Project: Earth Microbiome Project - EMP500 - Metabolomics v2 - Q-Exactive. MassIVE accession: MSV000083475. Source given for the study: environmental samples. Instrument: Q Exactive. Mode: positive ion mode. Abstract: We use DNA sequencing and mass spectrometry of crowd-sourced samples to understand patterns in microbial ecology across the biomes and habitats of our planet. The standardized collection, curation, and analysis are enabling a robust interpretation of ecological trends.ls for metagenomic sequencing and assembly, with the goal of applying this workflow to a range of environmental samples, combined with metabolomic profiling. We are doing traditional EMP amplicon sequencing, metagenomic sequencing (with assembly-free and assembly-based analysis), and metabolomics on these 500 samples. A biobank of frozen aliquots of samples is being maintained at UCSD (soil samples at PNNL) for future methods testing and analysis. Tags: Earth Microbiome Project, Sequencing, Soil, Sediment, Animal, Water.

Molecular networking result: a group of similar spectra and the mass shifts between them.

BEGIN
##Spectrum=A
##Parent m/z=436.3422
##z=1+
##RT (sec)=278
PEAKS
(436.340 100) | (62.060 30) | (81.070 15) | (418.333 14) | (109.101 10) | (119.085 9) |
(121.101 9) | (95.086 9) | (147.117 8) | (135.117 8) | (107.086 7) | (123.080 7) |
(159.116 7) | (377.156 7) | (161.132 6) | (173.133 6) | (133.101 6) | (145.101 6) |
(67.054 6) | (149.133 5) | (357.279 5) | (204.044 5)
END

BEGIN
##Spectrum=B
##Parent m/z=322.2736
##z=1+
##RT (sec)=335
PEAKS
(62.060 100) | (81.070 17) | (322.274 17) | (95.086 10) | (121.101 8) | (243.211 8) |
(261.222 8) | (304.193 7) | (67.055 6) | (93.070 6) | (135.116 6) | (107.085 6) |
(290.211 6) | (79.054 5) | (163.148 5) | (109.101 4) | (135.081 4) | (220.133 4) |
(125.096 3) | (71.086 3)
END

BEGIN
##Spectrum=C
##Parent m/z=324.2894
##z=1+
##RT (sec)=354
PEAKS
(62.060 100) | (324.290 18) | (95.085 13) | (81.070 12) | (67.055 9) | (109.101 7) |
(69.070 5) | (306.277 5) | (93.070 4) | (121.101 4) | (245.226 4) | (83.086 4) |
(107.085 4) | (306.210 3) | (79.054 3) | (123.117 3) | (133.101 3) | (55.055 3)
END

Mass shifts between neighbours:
C = B +H2 (2.016)
A = C +C6H8O2 (112.053)

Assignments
C: Lipid NAE 18:2 (C20H37NO2, [M+H]+); chains and positions are not fixed.
B: Lipid: NAE 18:3 (C20H35NO2, [M+H]+). The chain is known only by its carbons and double bonds.
A: Ion C26H46NO4+, likely [M+H]+ of C26H45NO4; structure open. Class: Steroids and steroid derivatives.
